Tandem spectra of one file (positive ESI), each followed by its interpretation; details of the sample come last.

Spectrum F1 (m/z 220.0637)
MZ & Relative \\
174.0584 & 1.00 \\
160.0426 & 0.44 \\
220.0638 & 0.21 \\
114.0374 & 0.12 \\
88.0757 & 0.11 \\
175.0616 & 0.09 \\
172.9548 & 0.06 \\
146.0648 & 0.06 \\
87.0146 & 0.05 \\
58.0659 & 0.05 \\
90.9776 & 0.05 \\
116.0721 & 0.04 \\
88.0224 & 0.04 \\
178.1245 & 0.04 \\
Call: C8H14NO4S+; most likely C8H13NO4S as [M+H]+. No structure assigned. Likely class: Carboxylic acids and derivatives. Estimated probability 0.98. Retention time: 95 s.
Possible structures for C8H13NO4S [M+H]+ (probability): COC(=O)C(C)N1CSCC1C(=O)O (in silico) 16%; other 84%
Peak assignments: 58.0659: C3H8N+; 88.0224: C3H6NS+; 88.0757: C4H10NO+; 114.0374: C5H8NS+; 160.0426: C6H10NO2S+ (C2H4O2 lost); 174.0584: C7H12NO2S+ (CH2O2 lost); 220.0638: precursor

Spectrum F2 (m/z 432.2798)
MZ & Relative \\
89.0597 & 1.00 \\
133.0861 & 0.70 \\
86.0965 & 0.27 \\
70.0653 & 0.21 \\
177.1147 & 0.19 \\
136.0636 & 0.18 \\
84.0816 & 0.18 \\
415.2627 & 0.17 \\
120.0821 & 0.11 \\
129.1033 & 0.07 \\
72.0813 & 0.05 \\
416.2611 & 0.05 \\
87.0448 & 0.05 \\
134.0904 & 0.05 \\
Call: Ion formula C18H42NO10+; adduct and structure open. Likely class: Organooxygen compounds. Estimated probability 1.00. Retention time: 131 s.
Peak assignments: 87.0448: C4H7O2+; 89.0597: C4H9O2+; 133.0861: C6H13O3+; 177.1147: C11H15NO+•

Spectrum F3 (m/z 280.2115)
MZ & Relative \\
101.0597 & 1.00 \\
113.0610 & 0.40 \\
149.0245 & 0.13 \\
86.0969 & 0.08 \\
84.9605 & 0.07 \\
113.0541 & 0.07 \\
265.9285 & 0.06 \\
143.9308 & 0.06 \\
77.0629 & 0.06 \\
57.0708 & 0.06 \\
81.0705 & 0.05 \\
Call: C13H30NO5+; most likely C13H26O5 as [M+NH4]+. No structure assigned. Estimated probability 0.95. Retention time: 160 s.
Peak assignments: 57.0708: C4H9+; 81.0705: C6H9+; 101.0597: C5H9O2+; 113.0610: C6H9O2+

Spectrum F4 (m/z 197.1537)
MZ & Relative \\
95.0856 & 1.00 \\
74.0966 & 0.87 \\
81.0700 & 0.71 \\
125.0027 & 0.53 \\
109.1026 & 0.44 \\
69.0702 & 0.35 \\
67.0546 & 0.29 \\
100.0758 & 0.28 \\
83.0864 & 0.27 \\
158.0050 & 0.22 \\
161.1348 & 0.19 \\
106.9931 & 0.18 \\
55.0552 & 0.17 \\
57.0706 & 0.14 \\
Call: Ion formula C12H21O2+; adduct and structure open. Estimated probability 0.99. Retention time: 225 s.
Peak assignments: 55.0552: C4H7+; 57.0706: C4H9+; 67.0546: C5H7+; 69.0702: C5H9+; 81.0700: C6H9+; 83.0864: C6H11+; 95.0856: C7H11+

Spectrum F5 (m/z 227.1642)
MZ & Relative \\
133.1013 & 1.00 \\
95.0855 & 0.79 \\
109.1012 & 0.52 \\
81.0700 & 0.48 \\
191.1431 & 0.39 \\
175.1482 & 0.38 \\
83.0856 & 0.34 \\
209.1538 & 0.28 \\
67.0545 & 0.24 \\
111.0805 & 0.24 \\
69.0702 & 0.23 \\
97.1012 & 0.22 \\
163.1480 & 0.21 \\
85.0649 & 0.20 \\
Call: Ion formula C13H23O3+; adduct and structure open. Estimated probability 1.00. Retention time: 242 s.
Peak assignments: 67.0545: C5H7+; 69.0702: C5H9+; 81.0700: C6H9+; 83.0856: C6H11+; 85.0649: C5H9O+; 95.0855: C7H11+; 97.1012: C7H13+; 109.1012: C8H13+; 111.0805: C7H11O+; 133.1013: C10H13+ (C3H10O3 lost); 163.1480: C12H19+ (CH2O2 + H2O lost); 191.1431: C13H19O+ (2 H2O lost); 209.1538: C13H21O2+ (H2O lost)

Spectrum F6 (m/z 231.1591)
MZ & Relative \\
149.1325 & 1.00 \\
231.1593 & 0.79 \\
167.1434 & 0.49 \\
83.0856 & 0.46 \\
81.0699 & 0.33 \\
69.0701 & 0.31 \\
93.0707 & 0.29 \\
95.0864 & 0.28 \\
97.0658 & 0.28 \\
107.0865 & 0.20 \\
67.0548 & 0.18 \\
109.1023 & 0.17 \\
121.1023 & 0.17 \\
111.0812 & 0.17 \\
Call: C12H23O4+; most likely C12H22O4 as [M+H]+. No structure assigned. Estimated probability 0.97. Retention time: 242 s.
Possible structures for C12H22O4 [M+H]+ (probability): Dodecanedioic acid, O=C(O)CCCCCCCCCCC(=O)O 39%; other 61%
Peak assignments: 67.0548: C5H7+; 69.0701: C5H9+; 81.0699: C6H9+; 83.0856: C6H11+; 93.0707: C7H9+; 95.0864: C7H11+; 97.0658: C6H9O+; 107.0865: C8H11+; 109.1023: C8H13+; 111.0812: C7H11O+; 121.1023: C9H13+; 149.1325: C11H17+ (CH6O4 lost); 167.1434: C11H19O+ (CH2O2 + H2O lost); 231.1593: precursor

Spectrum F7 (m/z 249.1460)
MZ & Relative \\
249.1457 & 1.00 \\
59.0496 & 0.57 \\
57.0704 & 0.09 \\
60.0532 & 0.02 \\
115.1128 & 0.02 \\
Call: Ion formula C13H22NaO3+; adduct and structure open. This ion alone may not settle the call. Estimated probability 0.98. Retention time: 242 s.
Peak assignments: 57.0704: C4H9+; 59.0496: C3H7O+; 249.1457: precursor

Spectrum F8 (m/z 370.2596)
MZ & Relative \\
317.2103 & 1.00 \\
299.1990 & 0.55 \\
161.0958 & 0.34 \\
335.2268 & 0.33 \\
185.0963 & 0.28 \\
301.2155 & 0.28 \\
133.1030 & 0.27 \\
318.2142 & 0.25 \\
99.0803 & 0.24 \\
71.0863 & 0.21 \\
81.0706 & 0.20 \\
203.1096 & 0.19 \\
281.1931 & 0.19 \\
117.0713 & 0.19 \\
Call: C20H36NO5+; most likely C20H32O5 as [M+NH4]+. No structure assigned. Estimated probability 0.95. Retention time: 257 s.
Possible structures for C20H32O5 [M+NH4]+ (probability): 13,14-dihydro-15-keto Prostaglandin E2, CCCCCC(=O)CCC1C(O)CC(=O)C1CC=CCCCC(=O)O 31%; other 69%
Peak assignments: 71.0863: C5H11+; 81.0706: C6H9+; 99.0803: C6H11O+; 161.0958: C11H13O+; 185.0963: C13H13O+; 299.1990: C20H27O2+ (H9NO3 lost); 317.2103: C20H29O3+ (2 H2O + NH3 lost)

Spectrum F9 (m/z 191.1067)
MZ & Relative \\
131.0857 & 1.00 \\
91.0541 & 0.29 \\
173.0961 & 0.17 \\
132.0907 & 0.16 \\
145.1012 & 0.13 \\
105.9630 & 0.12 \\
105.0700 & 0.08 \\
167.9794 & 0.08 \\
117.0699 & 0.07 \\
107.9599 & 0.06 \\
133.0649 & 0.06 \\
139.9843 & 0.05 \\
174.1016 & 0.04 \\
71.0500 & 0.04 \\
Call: Ion formula C12H15O2+; adduct and structure open. Estimated probability 1.00. Retention time: 258 s.
Peak assignments: 91.0541: C7H7+; 105.0700: C8H9+ (C4H6O2 lost); 117.0699: C9H9+ (C3H6O2 lost); 131.0857: C10H11+ (C2H4O2 lost); 133.0649: C9H9O+ (C3H6O lost); 145.1012: C11H13+ (CH2O2 lost); 173.0961: C12H13O+ (H2O lost)

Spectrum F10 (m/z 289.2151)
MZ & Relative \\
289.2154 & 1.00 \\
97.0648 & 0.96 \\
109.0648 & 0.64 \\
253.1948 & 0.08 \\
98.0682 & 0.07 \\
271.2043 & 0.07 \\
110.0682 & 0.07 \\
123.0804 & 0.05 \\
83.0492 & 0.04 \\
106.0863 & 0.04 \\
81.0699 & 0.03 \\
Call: Level 2: Testosterone | C19H28O2 | [M+H]+ | CC12CCC(=O)C=C1CCC1C2CCC2(C)C(O)CCC12. Belongs to Lipids and lipid-like molecules > Steroids and steroid derivatives. Retention time: 260 s.
Peak assignments: 81.0699: C6H9+; 83.0492: C5H7O+; 97.0648: C6H9O+; 109.0648: C7H9O+; 123.0804: C8H11O+; 253.1948: C19H25+ (2 H2O lost); 271.2043: C19H27O+ (H2O lost); 289.2154: precursor

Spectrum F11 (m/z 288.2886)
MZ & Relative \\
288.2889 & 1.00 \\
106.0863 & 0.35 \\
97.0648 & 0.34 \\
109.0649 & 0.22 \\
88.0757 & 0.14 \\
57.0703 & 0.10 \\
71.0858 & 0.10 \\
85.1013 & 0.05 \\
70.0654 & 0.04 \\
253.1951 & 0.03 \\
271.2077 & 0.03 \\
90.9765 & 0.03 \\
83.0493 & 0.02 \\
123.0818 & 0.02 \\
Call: Ion formula C17H38NO2+; adduct and structure open. Likely class: Fatty Acyls. Estimated probability 1.00. Retention time: 262 s.
Peak assignments: 57.0703: C4H9+; 71.0858: C5H11+; 83.0493: C5H7O+; 85.1013: C6H13+; 97.0648: C6H9O+; 288.2889: precursor

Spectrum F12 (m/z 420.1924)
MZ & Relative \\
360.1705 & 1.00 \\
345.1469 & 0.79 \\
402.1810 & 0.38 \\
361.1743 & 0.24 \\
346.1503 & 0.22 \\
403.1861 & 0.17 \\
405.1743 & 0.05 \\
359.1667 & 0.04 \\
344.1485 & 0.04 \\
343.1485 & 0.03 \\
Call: Ion C22H28F2N3OS+; neutral C22H27F2N3OS, RDBE 10; structure open. Retention time: 263 s.
Peak assignments: 345.1469: C21H23F2S+ (CH5N3O lost); 402.1810: C22H26F2N3S+ (H2O lost)

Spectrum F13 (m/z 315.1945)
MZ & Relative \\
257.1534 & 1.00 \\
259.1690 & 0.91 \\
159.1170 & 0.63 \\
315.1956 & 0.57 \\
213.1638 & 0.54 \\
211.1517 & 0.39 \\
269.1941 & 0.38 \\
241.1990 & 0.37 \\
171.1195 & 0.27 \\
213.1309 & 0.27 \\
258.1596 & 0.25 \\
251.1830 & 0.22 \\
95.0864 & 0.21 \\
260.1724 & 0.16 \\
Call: Ion formula C20H27O3+; adduct and structure open. Estimated probability 1.00. Retention time: 265 s.
Peak assignments: 95.0864: C7H11+; 159.1170: C12H15+; 213.1638: C16H21+; 257.1534: C17H21O2+ (C3H6O lost); 259.1690: C17H23O2+ (C3H4O lost); 315.1956: precursor

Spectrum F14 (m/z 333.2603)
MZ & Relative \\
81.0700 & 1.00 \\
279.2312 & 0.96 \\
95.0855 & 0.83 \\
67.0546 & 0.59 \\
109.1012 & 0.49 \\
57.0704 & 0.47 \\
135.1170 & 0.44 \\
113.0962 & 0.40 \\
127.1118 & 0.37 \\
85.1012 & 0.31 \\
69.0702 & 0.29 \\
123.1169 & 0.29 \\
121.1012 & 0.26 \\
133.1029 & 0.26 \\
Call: C18H37O5+; most likely C18H36O5 as [M+H]+. No structure assigned. Likely class: Fatty Acyls. Estimated probability 0.96. Retention time: 270 s.
Possible structures for C18H36O5 [M+H]+ (probability): CCCCCC(O)C(O)CC(O)CCCCCCCCC(=O)O (in silico) 5%; 9,10,13-trihydroxystearic acid, CCCCCC(O)CCC(O)C(O)CCCCCCCC(=O)O 4%; 9,12,13-trihydroxyoctadecanoic acid, CCCCCC(O)C(O)CCC(O)CCCCCCCC(=O)O (in silico) 3%; other 88%
Peak assignments: 57.0704: C4H9+; 67.0546: C5H7+; 69.0702: C5H9+; 81.0700: C6H9+; 85.1012: C6H13+; 95.0855: C7H11+; 109.1012: C8H13+; 113.0962: C7H13O+; 121.1012: C9H13+; 123.1169: C9H15+; 127.1118: C8H15O+; 135.1170: C10H15+; 279.2312: C18H31O2+ (3 H2O lost)

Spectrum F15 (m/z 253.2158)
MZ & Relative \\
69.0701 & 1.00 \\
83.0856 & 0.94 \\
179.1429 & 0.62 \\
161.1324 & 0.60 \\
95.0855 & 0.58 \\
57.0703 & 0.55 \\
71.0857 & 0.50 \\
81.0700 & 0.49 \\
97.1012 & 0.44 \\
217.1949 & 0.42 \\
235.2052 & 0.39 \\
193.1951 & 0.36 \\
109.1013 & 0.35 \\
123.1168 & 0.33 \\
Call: Level 3: related to FA 14:1, with +C2H2 (+26.0157 Da). Formula C16H28O2, [M+H]+. Suggests C2H2 more (two carbons and a double bond). Treat the relationship as a lead only. Retention time: 283 s.
Peak assignments: 57.0703: C4H9+; 69.0701: C5H9+; 71.0857: C5H11+; 81.0700: C6H9+; 83.0856: C6H11+; 95.0855: C7H11+; 97.1012: C7H13+; 109.1013: C8H13+; 123.1168: C9H15+; 179.1429: C12H19O+ (C4H10O lost); 217.1949: C16H25+ (2 H2O lost); 235.2052: C16H27O+ (H2O lost)

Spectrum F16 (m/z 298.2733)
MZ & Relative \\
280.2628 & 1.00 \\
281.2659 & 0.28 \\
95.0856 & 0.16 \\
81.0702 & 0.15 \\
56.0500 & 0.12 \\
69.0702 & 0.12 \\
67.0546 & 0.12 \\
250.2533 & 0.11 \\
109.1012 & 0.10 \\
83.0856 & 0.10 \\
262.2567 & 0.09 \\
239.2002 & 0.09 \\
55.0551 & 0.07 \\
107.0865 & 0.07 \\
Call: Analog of SPB 17:1;O2; mass difference +12.0000, +C. Formula C18H35NO2, [M+H]+. The link is tentative. Retention time: 285 s.
Peak assignments: 55.0551: C4H7+; 56.0500: C3H6N+; 67.0546: C5H7+; 69.0702: C5H9+; 81.0702: C6H9+; 83.0856: C6H11+; 95.0856: C7H11+; 107.0865: C8H11+; 109.1012: C8H13+; 250.2533: C17H32N+ (CH4O2 lost); 280.2628: C18H34NO+ (H2O lost)

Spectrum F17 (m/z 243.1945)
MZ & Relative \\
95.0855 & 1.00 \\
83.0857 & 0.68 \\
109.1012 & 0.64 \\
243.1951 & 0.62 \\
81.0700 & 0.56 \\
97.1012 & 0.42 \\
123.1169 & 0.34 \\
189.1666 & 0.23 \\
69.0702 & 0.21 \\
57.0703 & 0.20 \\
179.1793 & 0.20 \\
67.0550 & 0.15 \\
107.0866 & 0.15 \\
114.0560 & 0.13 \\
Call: C14H27O3+; most likely C14H26O3 as [M+H]+. No structure assigned. Likely class: Fatty Acyls. Estimated probability 0.91. Retention time: 293 s.
Possible structures for C14H26O3 [M+H]+ (probability): 13-keto myristic acid, CC(=O)CCCCCCCCCCCC(=O)O 12%; other 88%
Peak assignments: 57.0703: C4H9+; 67.0550: C5H7+; 69.0702: C5H9+; 81.0700: C6H9+; 83.0857: C6H11+; 95.0855: C7H11+; 97.1012: C7H13+; 107.0866: C8H11+; 109.1012: C8H13+; 123.1169: C9H15+; 179.1793: C13H23+ (CH2O2 + H2O lost); 243.1951: precursor

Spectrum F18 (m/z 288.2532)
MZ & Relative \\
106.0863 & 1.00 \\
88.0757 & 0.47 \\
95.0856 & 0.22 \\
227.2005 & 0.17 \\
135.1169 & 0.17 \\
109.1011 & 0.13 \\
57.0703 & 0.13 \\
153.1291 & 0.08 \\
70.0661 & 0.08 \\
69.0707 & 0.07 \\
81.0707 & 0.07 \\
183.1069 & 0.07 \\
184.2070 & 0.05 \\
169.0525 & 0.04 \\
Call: Level 3: C16H33NO3 | [M+H]+ | Lauryl diethanolamide or isomer | CCCCCCCCCCCC(=O)N(CCO)CCO The spectrum does not place double bonds or branches. Compound class: Fatty Acyls. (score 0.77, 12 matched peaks). Retention time: 294 s.
Peak assignments: 70.0661: C4H8N+; 81.0707: C6H9+; 88.0757: C4H10NO+; 95.0856: C7H11+; 106.0863: C4H12NO2+; 109.1011: C8H13+; 227.2005: C14H27O2+ (C2H7NO lost)

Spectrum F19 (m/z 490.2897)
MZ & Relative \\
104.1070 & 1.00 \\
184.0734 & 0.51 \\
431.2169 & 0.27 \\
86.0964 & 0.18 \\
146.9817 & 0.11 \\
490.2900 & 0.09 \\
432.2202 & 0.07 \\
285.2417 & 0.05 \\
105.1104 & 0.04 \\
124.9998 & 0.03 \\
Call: [M+Na]+ of LPC 14:0, C22H46NO7P; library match, given at the level the spectrum supports. Belongs to lysophosphatidylcholine. Retention time: 296 s.
Peak assignments: 86.0964: C5H12N+; 104.1070: C5H14NO+; 146.9817: C2H5NaO4P+; 285.2417: C17H33O3+; 431.2169: C19H37NaO7P+ (C3H9N lost); 490.2900: precursor

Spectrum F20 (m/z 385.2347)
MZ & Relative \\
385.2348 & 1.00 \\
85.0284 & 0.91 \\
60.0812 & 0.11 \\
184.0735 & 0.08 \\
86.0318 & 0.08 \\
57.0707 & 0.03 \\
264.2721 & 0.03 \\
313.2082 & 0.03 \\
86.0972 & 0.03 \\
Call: Ion formula C22H34NaO4+; adduct and structure open. This ion alone may not settle the call. Estimated probability 0.98. Retention time: 300 s.
Peak assignments: 85.0284: C4H5O2+; 385.2348: precursor

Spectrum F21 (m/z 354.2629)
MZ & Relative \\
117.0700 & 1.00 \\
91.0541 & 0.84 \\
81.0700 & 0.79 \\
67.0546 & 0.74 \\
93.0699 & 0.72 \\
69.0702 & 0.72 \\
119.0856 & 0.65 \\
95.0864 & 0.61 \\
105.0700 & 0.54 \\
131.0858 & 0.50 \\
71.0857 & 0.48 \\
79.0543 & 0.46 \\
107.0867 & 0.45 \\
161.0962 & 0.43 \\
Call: Formula C20H32O4, ion [M+NH4]+. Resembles 14-hydroxy-14-(hydroxymethyl)-5,9-dimethyltetracyclo[11.2.1.0,.0,]hexadecane-5-carboxylic acid (CC1(C(=O)O)CCCC2(C)C3CCC4CC3(CCC12)CC4(O)CO) but not peak for peak; possibly an isomer. Class: Lipids and lipid-like molecules > Prenol lipids. Retention time: 305 s.
Peak assignments: 67.0546: C5H7+; 69.0702: C5H9+; 71.0857: C5H11+; 79.0543: C6H7+; 81.0700: C6H9+; 91.0541: C7H7+; 93.0699: C7H9+; 95.0864: C7H11+; 105.0700: C8H9+; 107.0867: C8H11+; 117.0700: C9H9+; 119.0856: C9H11+; 131.0858: C10H11+

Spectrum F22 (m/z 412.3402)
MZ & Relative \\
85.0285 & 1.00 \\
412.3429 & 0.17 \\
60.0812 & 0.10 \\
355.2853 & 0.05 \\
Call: Ion formula C24H46NO4+; adduct and structure open. Likely class: Fatty Acyls. Estimated probability 1.00. Retention time: 316 s.
Peak assignments: 60.0812: C3H10N+; 85.0285: C4H5O2+; 355.2853: C21H39O4+ (C3H7N lost); 412.3429: precursor

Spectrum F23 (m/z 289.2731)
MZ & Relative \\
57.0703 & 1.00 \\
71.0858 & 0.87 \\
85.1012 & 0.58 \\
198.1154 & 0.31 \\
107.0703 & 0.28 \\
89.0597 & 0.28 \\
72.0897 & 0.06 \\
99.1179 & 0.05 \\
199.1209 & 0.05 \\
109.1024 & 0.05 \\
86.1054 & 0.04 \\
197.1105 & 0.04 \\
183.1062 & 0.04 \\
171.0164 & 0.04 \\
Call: C17H37O3+; most likely C17H36O3 as [M+H]+. No structure assigned. Likely class: Organooxygen compounds. Estimated probability 0.97. Retention time: 334 s.
Possible structures for C17H36O3 [M+H]+ (probability): 2-(2-tridecoxyethoxy)ethanol, CCCCCCCCCCCCCOCCOCCO 27%; other 73%
Peak assignments: 57.0703: C4H9+; 71.0858: C5H11+; 85.1012: C6H13+; 99.1179: C7H15+; 107.0703: C4H11O3+; 109.1024: C8H13+

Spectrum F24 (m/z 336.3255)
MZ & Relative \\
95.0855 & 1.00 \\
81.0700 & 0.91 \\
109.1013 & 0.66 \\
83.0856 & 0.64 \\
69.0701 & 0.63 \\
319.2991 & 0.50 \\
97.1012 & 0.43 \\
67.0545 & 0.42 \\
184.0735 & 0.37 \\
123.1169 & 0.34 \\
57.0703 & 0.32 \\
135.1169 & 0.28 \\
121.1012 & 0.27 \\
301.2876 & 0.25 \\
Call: Level 4: C22H41NO | [M+H]+. Retention time: 336 s.
Peak assignments: 57.0703: C4H9+; 67.0545: C5H7+; 69.0701: C5H9+; 81.0700: C6H9+; 83.0856: C6H11+; 95.0855: C7H11+; 97.1012: C7H13+; 109.1013: C8H13+; 121.1012: C9H13+; 123.1169: C9H15+; 135.1169: C10H15+; 301.2876: C22H37+ (H2O + NH3 lost); 319.2991: C22H39O+ (NH3 lost)

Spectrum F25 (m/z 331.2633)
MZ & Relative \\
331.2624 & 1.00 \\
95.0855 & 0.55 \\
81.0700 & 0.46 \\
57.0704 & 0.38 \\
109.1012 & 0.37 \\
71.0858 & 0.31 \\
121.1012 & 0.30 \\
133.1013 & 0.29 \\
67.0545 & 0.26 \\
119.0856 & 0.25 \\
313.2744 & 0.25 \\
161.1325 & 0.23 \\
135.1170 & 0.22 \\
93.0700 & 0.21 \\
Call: Ion formula C22H35O2+; adduct and structure open. Estimated probability 0.99. Retention time: 343 s.
Peak assignments: 57.0704: C4H9+; 67.0545: C5H7+; 71.0858: C5H11+; 81.0700: C6H9+; 93.0700: C7H9+; 95.0855: C7H11+; 109.1012: C8H13+; 119.0856: C9H11+; 121.1012: C9H13+; 133.1013: C10H13+; 135.1170: C10H15+; 161.1325: C12H17+; 331.2624: precursor

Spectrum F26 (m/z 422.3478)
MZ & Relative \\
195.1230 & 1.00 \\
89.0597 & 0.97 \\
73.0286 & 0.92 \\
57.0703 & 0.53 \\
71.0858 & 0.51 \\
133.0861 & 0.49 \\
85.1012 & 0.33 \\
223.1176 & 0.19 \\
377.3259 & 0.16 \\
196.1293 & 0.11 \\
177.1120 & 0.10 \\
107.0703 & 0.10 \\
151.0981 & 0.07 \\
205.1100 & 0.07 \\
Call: C22H48NO6+; most likely C22H44O6 as [M+NH4]+. No structure assigned. Likely class: Carboxylic acids and derivatives. Estimated probability 0.93. Retention time: 345 s.
Possible structures for C22H44O6 [M+NH4]+ (probability): CCCCCCCCCCCCCOCCOCCOCCOCCOC=O (in silico) 20%; other 80%
Peak assignments: 57.0703: C4H9+; 71.0858: C5H11+; 73.0286: C3H5O2+; 85.1012: C6H13+; 107.0703: C4H11O3+; 195.1230: C8H19O5+; 223.1176: C9H19O6+; 377.3259: C21H45O5+ (CH3NO lost)

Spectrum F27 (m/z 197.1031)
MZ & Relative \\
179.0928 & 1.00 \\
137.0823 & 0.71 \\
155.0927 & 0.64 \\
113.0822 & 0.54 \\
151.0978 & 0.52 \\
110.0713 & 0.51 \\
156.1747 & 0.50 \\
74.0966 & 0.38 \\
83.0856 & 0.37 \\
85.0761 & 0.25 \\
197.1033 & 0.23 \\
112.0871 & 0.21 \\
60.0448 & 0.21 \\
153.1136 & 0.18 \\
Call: C8H13N4O2+; most likely C8H12N4O2 as [M+H]+. No structure assigned. Estimated probability 0.92. Retention time: 385 s.
Peak assignments: 60.0448: C2H6NO+; 83.0856: C6H11+; 85.0761: C4H9N2+; 110.0713: C5H8N3+ (C3H5NO2 lost); 112.0871: C5H10N3+ (C3H3NO2 lost); 113.0822: C4H9N4+ (C4H4O2 lost); 137.0823: C6H9N4+ (C2H4O2 lost); 151.0978: C7H11N4+ (CH2O2 lost); 153.1136: C7H13N4+ (CO2 lost); 155.0927: C6H11N4O+ (C2H2O lost); 179.0928: C8H11N4O+ (H2O lost); 197.1033: precursor

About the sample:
Sample origin: Mus musculus
Acquired on: Q-Exactive
Study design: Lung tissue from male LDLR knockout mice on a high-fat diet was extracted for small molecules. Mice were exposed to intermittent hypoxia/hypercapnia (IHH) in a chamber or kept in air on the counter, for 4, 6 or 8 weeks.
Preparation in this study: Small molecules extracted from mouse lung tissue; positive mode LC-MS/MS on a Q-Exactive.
Latitude and longitude as deposited: 32.84 N, 117.26 W
Medium: high-fat diet
Setting: In chamber
Time: 4 weeks
Treatment: intermittent hypoxia/hypercapnia (IHH)
Method: positive mode LC-MS/MS, Q-Exactive
Genotype: LDLR knockout
Material: lung tissue
Study: Mouse Lung Tissue Extract
Keywords: Mouse, Lung
MassIVE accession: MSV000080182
